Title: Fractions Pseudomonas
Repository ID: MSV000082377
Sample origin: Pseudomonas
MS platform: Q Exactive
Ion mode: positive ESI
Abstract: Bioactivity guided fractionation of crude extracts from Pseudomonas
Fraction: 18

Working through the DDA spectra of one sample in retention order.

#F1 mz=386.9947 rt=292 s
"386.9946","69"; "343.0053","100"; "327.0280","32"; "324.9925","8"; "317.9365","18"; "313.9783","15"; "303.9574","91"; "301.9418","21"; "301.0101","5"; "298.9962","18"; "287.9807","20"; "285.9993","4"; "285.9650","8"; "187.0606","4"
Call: Ion C13H11N2O8S2+; neutral C13H10N2O8S2, RDBE 10; structure open.
Fragment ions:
- m/z 287.9807 C9H6NO8S+ (C4H5NS lost)
- m/z 298.9962 C10H7N2O7S+ (C3H4OS lost)
- m/z 303.9574 C9H6NO7S2+ (C4H5NO lost)
- m/z 313.9783 C11H8NO6S2+ (C2H3NO2 lost)
- m/z 327.0280 C12H11N2O7S+ (COS lost)
- m/z 343.0053 C12H11N2O6S2+ (CO2 lost)
- m/z 386.9946 C13H11N2O8S2+ precursor

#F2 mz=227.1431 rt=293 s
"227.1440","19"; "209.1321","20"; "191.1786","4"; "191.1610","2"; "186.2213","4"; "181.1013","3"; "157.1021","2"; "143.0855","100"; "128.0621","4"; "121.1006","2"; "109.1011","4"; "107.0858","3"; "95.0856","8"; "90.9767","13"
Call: The ion is C16H19O+.
Fragment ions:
- m/z 95.0856 C7H11+
- m/z 143.0855 C11H11+ (C5H8O lost)
- m/z 209.1321 C16H17+ (H2O lost)
- m/z 227.1440 C16H19O+ precursor

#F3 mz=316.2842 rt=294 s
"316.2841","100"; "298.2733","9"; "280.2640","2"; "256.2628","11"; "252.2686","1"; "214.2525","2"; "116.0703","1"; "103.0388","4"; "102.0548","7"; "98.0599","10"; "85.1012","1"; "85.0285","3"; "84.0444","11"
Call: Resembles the [M+H]+ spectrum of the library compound (CCCCCCCCCCCCCCNC(CCC(=O)O)C(=O)O, m/z 344.2795); the precursor differs by -CO. That gives C18H37NO3 ([M+H]+). The link is tentative.
Fragment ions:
- m/z 84.0444 C4H6NO+
- m/z 85.0285 C4H5O2+
- m/z 85.1012 C6H13+
- m/z 98.0599 C5H8NO+
- m/z 102.0548 C4H8NO2+
- m/z 103.0388 C4H7O3+
- m/z 116.0703 C5H10NO2+
- m/z 214.2525 C14H32N+
- m/z 252.2686 C17H34N+ (CH2O2 + H2O lost)
- m/z 280.2640 C18H34NO+ (2 H2O lost)
- m/z 298.2733 C18H36NO2+ (H2O lost)
- m/z 316.2841 C18H38NO3+ precursor

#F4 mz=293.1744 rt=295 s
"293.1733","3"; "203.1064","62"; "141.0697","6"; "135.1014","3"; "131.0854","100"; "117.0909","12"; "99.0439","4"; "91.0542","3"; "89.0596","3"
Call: C17H25O4+; most likely C17H24O4 as [M+H]+. No structure assigned.
Fragment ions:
- m/z 117.0909 C6H13O2+
- m/z 131.0854 C10H11+
- m/z 141.0697 C11H9+
- m/z 203.1064 C13H15O2+ (C4H10O2 lost)
- m/z 293.1733 C17H25O4+ precursor

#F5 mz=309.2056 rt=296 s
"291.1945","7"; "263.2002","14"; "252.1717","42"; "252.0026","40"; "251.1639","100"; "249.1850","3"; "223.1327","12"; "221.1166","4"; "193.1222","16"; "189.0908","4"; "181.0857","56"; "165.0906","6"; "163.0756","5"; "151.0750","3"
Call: Ion formula probably C18H29O4+.
Fragment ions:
- m/z 163.0756 C10H11O2+
- m/z 165.0906 C10H13O2+
- m/z 181.0857 C10H13O3+
- m/z 193.1222 C12H17O2+
- m/z 221.1166 C13H17O3+ (C5H12O lost)
- m/z 223.1327 C13H19O3+ (C5H10O lost)
- m/z 251.1639 C15H23O3+ (C3H6O lost)
- m/z 252.1717 C15H24O3+•
- m/z 263.2002 C17H27O2+ (CH2O2 lost)
- m/z 291.1945 C18H27O3+ (H2O lost)

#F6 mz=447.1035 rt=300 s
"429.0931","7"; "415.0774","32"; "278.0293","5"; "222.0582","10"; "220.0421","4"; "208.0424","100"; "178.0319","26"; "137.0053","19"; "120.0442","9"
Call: C21H23N2O5S2+; most likely C21H22N2O5S2 as [M+H]+. No structure assigned.
Fragment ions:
- m/z 120.0442 C7H6NO+
- m/z 137.0053 C7H5OS+
- m/z 178.0319 C9H8NOS+
- m/z 208.0424 C10H10NO2S+
- m/z 220.0421 C11H10NO2S+
- m/z 222.0582 C11H12NO2S+
- m/z 278.0293 C13H12NO2S2+
- m/z 415.0774 C20H19N2O4S2+ (CH4O lost)
- m/z 429.0931 C21H21N2O4S2+ (H2O lost)

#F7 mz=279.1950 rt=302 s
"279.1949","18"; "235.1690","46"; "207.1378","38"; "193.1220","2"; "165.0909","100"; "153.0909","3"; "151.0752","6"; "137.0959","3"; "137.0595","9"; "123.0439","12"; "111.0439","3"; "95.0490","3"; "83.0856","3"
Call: The ion is C17H27O3+.
Fragment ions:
- m/z 123.0439 C7H7O2+
- m/z 137.0595 C8H9O2+
- m/z 151.0752 C9H11O2+
- m/z 165.0909 C10H13O2+
- m/z 207.1378 C13H19O2+ (C4H8O lost)
- m/z 235.1690 C15H23O2+ (C2H4O lost)
- m/z 279.1949 C17H27O3+ precursor

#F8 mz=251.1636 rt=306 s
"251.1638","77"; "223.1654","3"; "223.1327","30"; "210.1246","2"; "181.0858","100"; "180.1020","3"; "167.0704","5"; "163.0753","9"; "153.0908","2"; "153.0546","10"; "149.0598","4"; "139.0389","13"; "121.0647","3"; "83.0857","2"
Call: The ion is C15H23O3+.
Fragment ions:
- m/z 139.0389 C7H7O3+
- m/z 149.0598 C9H9O2+
- m/z 153.0546 C8H9O3+ (C7H14 lost)
- m/z 163.0753 C10H11O2+ (C5H12O lost)
- m/z 167.0704 C9H11O3+ (C6H12 lost)
- m/z 181.0858 C10H13O3+ (C5H10 lost)
- m/z 223.1327 C13H19O3+ (C2H4 lost)
- m/z 251.1638 C15H23O3+ precursor

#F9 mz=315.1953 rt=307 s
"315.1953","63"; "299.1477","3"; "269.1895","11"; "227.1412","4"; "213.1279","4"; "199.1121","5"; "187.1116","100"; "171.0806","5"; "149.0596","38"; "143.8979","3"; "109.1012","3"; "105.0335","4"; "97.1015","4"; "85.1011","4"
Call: Formula C20H26O3, ion [M+H]+. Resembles 1,4a-dimethyl-9-oxo-7-propan-2-yl-3,4,10,10a-tetrahydro-2H-phenanthrene-1-carboxylic acid (O=C1CC2C(C)(C(=O)O)CCCC2(C)c2ccc(C(C)C)cc21) but not peak for peak; possibly an isomer.
Fragment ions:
- m/z 171.0806 C12H11O+
- m/z 187.1116 C13H15O+
- m/z 199.1121 C14H15O+
- m/z 213.1279 C15H17O+
- m/z 269.1895 C19H25O+ (CH2O2 lost)
- m/z 315.1953 C20H27O3+ precursor

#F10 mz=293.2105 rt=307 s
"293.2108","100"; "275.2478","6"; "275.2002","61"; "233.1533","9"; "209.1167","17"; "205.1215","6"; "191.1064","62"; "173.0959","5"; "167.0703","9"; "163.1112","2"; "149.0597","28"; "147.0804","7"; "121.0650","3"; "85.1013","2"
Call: The ion is C18H29O3+.
Fragment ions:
- m/z 85.1013 C6H13+
- m/z 121.0650 C8H9O+
- m/z 147.0804 C10H11O+
- m/z 149.0597 C9H9O2+
- m/z 167.0703 C9H11O3+
- m/z 191.1064 C12H15O2+
- m/z 205.1215 C13H17O2+ (C5H12O lost)
- m/z 209.1167 C12H17O3+ (C6H12 lost)
- m/z 233.1533 C15H21O2+ (C3H8O lost)
- m/z 275.2002 C18H27O2+ (H2O lost)
- m/z 293.2108 C18H29O3+ precursor

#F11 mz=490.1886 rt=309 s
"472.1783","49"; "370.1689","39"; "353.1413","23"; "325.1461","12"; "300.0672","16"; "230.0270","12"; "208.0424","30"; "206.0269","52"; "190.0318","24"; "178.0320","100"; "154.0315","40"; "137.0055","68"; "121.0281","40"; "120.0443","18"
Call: Formula only (level 4): ion C25H32NO7S+; adduct uncertain.
Fragment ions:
- m/z 120.0443 C7H6NO+
- m/z 121.0281 C7H5O2+
- m/z 137.0055 C7H5OS+
- m/z 154.0315 C7H8NOS+
- m/z 178.0320 C9H8NOS+
- m/z 190.0318 C10H8NOS+
- m/z 206.0269 C10H8NO2S+
- m/z 208.0424 C10H10NO2S+
- m/z 230.0270 C12H8NO2S+
- m/z 300.0672 C13H16O6S+•
- m/z 325.1461 C17H25O4S+
- m/z 353.1413 C18H25O5S+
- m/z 370.1689 C18H28NO5S+
- m/z 472.1783 C25H30NO6S+ (H2O lost)

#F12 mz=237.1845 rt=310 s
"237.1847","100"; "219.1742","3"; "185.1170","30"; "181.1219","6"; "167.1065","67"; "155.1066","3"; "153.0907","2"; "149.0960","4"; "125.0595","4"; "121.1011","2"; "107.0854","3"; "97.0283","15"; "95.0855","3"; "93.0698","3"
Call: The ion is C15H25O2+.
Fragment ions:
- m/z 93.0698 C7H9+
- m/z 97.0283 C5H5O2+
- m/z 125.0595 C7H9O2+
- m/z 149.0960 C10H13O+ (C5H12O lost)
- m/z 155.1066 C9H15O2+ (C6H10 lost)
- m/z 167.1065 C10H15O2+ (C5H10 lost)
- m/z 181.1219 C11H17O2+ (C4H8 lost)
- m/z 219.1742 C15H23O+ (H2O lost)
- m/z 237.1847 C15H25O2+ precursor

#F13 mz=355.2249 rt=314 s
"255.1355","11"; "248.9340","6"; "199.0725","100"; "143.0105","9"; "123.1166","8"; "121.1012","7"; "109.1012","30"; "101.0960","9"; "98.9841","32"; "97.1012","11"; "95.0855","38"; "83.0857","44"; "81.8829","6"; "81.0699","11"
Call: C16H36O6P+; most likely C16H35O6P as [M+H]+. No structure assigned. Likely class: Organic phosphoric acids and derivatives.
Possible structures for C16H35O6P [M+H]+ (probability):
- CCCCOCCOP(=O)(OCCCC)OCCOCCCC (in silico) (0.22)
- other (0.78)
Fragment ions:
- m/z 81.0699 C6H9+
- m/z 83.0857 C6H11+
- m/z 95.0855 C7H11+
- m/z 97.1012 C7H13+
- m/z 98.9841 H4O4P+
- m/z 101.0960 C6H13O+
- m/z 109.1012 C8H13+
- m/z 121.1012 C9H13+
- m/z 123.1166 C9H15+
- m/z 143.0105 C2H8O5P+
- m/z 199.0725 C6H16O5P+
- m/z 255.1355 C10H24O5P+

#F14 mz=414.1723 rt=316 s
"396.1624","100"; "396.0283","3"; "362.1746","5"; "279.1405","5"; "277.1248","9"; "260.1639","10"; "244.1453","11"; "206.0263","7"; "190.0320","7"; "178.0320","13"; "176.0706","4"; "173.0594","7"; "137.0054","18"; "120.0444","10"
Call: C23H28NO4S+; most likely C23H27NO4S as [M+H]+. No structure assigned.
Fragment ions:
- m/z 120.0444 C7H6NO+
- m/z 137.0054 C7H5OS+
- m/z 173.0594 C11H9O2+
- m/z 176.0706 C10H10NO2+
- m/z 178.0320 C9H8NOS+
- m/z 190.0320 C10H8NOS+
- m/z 206.0263 C10H8NO2S+
- m/z 244.1453 C16H20O2+•
- m/z 260.1639 C16H22NO2+
- m/z 277.1248 C16H21O2S+
- m/z 279.1405 C16H23O2S+
- m/z 362.1746 C23H24NO3+ (H4OS lost)
- m/z 396.1624 C23H26NO3S+ (H2O lost)

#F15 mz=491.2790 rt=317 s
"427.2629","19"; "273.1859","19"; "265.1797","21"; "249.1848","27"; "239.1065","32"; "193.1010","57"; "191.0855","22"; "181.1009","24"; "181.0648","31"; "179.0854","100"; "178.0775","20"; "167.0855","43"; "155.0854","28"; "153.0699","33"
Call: Ion formula probably C31H39O5+.
Fragment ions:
- m/z 153.0699 C12H9+
- m/z 155.0854 C12H11+
- m/z 167.0855 C13H11+
- m/z 178.0775 C14H10+•
- m/z 179.0854 C14H11+
- m/z 181.0648 C13H9O+
- m/z 181.1009 C14H13+
- m/z 191.0855 C15H11+
- m/z 193.1010 C15H13+
- m/z 239.1065 C16H15O2+
- m/z 249.1848 C16H25O2+
- m/z 265.1797 C16H25O3+
- m/z 273.1859 C18H25O2+
- m/z 427.2629 C30H35O2+ (CH2O2 + H2O lost)

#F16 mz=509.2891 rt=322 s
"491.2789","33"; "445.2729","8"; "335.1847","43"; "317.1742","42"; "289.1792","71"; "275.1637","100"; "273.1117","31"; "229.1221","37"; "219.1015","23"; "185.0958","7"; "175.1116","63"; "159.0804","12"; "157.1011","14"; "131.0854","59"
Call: Ion formula probably C31H41O6+.
Fragment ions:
- m/z 131.0854 C10H11+
- m/z 157.1011 C12H13+
- m/z 159.0804 C11H11O+
- m/z 175.1116 C12H15O+
- m/z 185.0958 C13H13O+
- m/z 219.1015 C13H15O3+
- m/z 229.1221 C15H17O2+
- m/z 273.1117 C16H17O4+
- m/z 275.1637 C17H23O3+
- m/z 289.1792 C18H25O3+
- m/z 317.1742 C19H25O4+
- m/z 335.1847 C19H27O5+
- m/z 445.2729 C30H37O3+ (CH2O2 + H2O lost)
- m/z 491.2789 C31H39O5+ (H2O lost)

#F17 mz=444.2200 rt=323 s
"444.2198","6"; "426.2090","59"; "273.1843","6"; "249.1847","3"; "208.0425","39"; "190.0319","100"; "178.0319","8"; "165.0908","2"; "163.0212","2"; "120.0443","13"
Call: C25H34NO4S+; most likely C25H33NO4S as [M+H]+. No structure assigned.
Fragment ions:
- m/z 120.0443 C7H6NO+
- m/z 178.0319 C9H8NOS+
- m/z 190.0319 C10H8NOS+
- m/z 208.0425 C10H10NO2S+
- m/z 273.1843 C18H25O2+
- m/z 426.2090 C25H32NO3S+ (H2O lost)
- m/z 444.2198 C25H34NO4S+ precursor

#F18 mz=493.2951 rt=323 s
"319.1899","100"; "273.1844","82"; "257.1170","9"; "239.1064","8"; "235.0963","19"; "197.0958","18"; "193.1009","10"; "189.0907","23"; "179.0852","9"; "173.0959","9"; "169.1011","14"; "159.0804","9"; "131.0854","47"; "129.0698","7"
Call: Ion formula probably C31H41O5+.
Fragment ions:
- m/z 129.0698 C10H9+
- m/z 131.0854 C10H11+
- m/z 159.0804 C11H11O+
- m/z 169.1011 C13H13+
- m/z 173.0959 C12H13O+
- m/z 179.0852 C14H11+
- m/z 189.0907 C12H13O2+
- m/z 193.1009 C15H13+
- m/z 197.0958 C14H13O+
- m/z 235.0963 C13H15O4+
- m/z 239.1064 C16H15O2+
- m/z 257.1170 C16H17O3+
- m/z 273.1844 C18H25O2+
- m/z 319.1899 C19H27O4+

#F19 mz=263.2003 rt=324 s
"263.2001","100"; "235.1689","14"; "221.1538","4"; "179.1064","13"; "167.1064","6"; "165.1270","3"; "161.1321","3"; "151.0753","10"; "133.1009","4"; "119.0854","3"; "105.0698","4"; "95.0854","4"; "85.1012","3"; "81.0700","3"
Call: The ion is C17H27O2+.
Fragment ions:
- m/z 81.0700 C6H9+
- m/z 85.1012 C6H13+
- m/z 95.0854 C7H11+
- m/z 105.0698 C8H9+
- m/z 119.0854 C9H11+
- m/z 133.1009 C10H13+
- m/z 151.0753 C9H11O2+
- m/z 161.1321 C12H17+
- m/z 165.1270 C11H17O+ (C6H10O lost)
- m/z 167.1064 C10H15O2+ (C7H12 lost)
- m/z 179.1064 C11H15O2+ (C6H12 lost)
- m/z 221.1538 C14H21O2+ (C3H6 lost)
- m/z 235.1689 C15H23O2+ (C2H4 lost)
- m/z 263.2001 C17H27O2+ precursor

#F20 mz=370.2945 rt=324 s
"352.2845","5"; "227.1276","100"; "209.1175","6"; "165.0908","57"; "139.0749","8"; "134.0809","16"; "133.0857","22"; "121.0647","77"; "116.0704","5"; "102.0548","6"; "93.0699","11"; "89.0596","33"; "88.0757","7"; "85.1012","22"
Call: The ion is C21H40NO4+.
Fragment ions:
- m/z 85.1012 C6H13+
- m/z 93.0699 C7H9+
- m/z 121.0647 C8H9O+
- m/z 139.0749 C8H11O2+
- m/z 165.0908 C10H13O2+
- m/z 227.1276 C12H19O4+
- m/z 352.2845 C21H38NO3+ (H2O lost)

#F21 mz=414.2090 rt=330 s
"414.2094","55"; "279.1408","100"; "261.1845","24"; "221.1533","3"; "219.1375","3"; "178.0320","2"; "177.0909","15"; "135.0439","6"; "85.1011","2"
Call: The ion is C24H32NO3S+.
Fragment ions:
- m/z 135.0439 C8H7O2+
- m/z 177.0909 C11H13O2+
- m/z 261.1845 C17H25O2+
- m/z 279.1408 C16H23O2S+
- m/z 414.2094 C24H32NO3S+ precursor

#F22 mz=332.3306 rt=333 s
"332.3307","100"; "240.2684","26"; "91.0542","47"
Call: Benzyl-dimethyl-tetradecylammonium, CCCCCCCCCCCCCC[N+](C)(C)Cc1ccccc1 or a close isomer (C23H42N, [M]+).
Possible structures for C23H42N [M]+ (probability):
- Benzyl-dimethyl-tetradecylammonium, CCCCCCCCCCCCCC[N+](C)(C)Cc1ccccc1 (0.97)
- other (0.03)
Fragment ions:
- m/z 91.0542 C7H7+
- m/z 240.2684 C16H34N+ (C7H8 lost)
- m/z 332.3307 C23H42N+ precursor

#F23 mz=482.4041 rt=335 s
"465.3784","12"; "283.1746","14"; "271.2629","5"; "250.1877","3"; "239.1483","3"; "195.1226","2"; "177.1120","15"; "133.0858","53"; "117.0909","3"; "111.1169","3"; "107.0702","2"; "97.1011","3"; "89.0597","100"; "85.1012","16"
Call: C25H56NO7+; most likely C25H52O7 as [M+NH4]+. No structure assigned.
Possible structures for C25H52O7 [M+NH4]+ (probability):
- CCCCCCCCCCCCCOCCOCCOCCOCCOCCOCCO (0.30)
- CC(C)CCCCCCCCCCOCCOCCOCCOCCOCCOCCO (0.09)
- other (0.61)
Fragment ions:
- m/z 85.1012 C6H13+
- m/z 283.1746 C12H27O7+
- m/z 465.3784 C25H53O7+ (NH3 lost)

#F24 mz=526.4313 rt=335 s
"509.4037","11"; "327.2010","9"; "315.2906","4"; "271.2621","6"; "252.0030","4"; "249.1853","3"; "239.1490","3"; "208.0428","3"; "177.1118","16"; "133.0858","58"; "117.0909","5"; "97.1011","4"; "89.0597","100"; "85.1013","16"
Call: C27H60NO8+; most likely C27H56O8 as [M+NH4]+. No structure assigned.
Possible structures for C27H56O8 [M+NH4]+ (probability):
- CCCCCCCCCCCCCOCCOCCOCCOCCOCCOCCOCCO (0.19)
- CCCCCCCCCCCC(C)OCCOCCOCCOCCOCCOCCOCCO (in silico) (0.10)
- other (0.71)
Fragment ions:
- m/z 85.1013 C6H13+
- m/z 97.1011 C7H13+
- m/z 117.0909 C6H13O2+
- m/z 271.2621 C17H35O2+
- m/z 327.2010 C14H31O8+
- m/z 509.4037 C27H57O8+ (NH3 lost)

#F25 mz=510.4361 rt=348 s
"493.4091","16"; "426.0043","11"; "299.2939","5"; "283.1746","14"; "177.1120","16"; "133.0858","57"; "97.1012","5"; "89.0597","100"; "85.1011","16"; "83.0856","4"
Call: C27H60NO7+; most likely C27H56O7 as [M+NH4]+. No structure assigned.
Possible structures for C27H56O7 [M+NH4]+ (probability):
- CCCCCCCCCCCCCCCOCCOCCOCCOCCOCCOCCO (0.50)
- other (0.50)
Fragment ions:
- m/z 85.1011 C6H13+
- m/z 97.1012 C7H13+
- m/z 283.1746 C12H27O7+
- m/z 493.4091 C27H57O7+ (NH3 lost)

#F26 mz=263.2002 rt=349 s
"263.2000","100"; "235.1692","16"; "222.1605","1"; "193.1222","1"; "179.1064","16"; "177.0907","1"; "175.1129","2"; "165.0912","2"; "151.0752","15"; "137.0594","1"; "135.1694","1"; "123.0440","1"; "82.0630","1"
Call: The ion is C17H27O2+.
Fragment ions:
- m/z 123.0440 C7H7O2+
- m/z 137.0594 C8H9O2+
- m/z 151.0752 C9H11O2+
- m/z 165.0912 C10H13O2+ (C7H14 lost)
- m/z 179.1064 C11H15O2+ (C6H12 lost)
- m/z 193.1222 C12H17O2+ (C5H10 lost)
- m/z 235.1692 C15H23O2+ (C2H4 lost)
- m/z 263.2000 C17H27O2+ precursor

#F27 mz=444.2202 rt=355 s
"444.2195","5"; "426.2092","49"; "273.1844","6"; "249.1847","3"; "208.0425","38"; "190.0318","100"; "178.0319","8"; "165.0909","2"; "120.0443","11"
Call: C25H34NO4S+; most likely C25H33NO4S as [M+H]+. No structure assigned.
Fragment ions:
- m/z 120.0443 C7H6NO+
- m/z 178.0319 C9H8NOS+
- m/z 190.0318 C10H8NOS+
- m/z 208.0425 C10H10NO2S+
- m/z 273.1844 C18H25O2+
- m/z 426.2092 C25H32NO3S+ (H2O lost)
- m/z 444.2195 C25H34NO4S+ precursor

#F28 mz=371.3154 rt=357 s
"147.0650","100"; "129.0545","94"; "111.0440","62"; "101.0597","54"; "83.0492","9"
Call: [M+H]+ of C22H42O4. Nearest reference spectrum Di(2-ethylhexyl) adipate, CCCCC(CC)COC(=O)CCCCC(=O)OCC(CC)CCCC; the fit is partial, so an isomer is as likely.
Fragment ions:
- m/z 83.0492 C5H7O+
- m/z 101.0597 C5H9O2+
- m/z 111.0440 C6H7O2+
- m/z 129.0545 C6H9O3+
- m/z 147.0650 C6H11O4+

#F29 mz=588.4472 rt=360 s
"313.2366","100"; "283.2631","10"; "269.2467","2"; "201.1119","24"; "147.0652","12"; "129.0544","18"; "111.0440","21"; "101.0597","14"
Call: C32H62NO8+; most likely C32H58O8 as [M+NH4]+. No structure assigned.
Fragment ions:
- m/z 101.0597 C5H9O2+
- m/z 111.0440 C6H7O2+
- m/z 129.0544 C6H9O3+
- m/z 147.0652 C6H11O4+
- m/z 201.1119 C10H17O4+
- m/z 283.2631 C18H35O2+
- m/z 313.2366 C18H33O4+

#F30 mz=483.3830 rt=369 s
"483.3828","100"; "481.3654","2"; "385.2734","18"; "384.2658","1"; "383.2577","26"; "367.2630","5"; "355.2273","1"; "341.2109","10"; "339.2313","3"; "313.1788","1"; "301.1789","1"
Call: C32H51O3+ fits the precursor and fragments; [M+H]+ of C32H50O3. Structure not assigned.
Fragment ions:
- m/z 339.2313 C23H31O2+
- m/z 341.2109 C22H29O3+
- m/z 367.2630 C25H35O2+
- m/z 383.2577 C25H35O3+
- m/z 385.2734 C25H37O3+ (C7H14 lost)
- m/z 483.3828 C32H51O3+ precursor
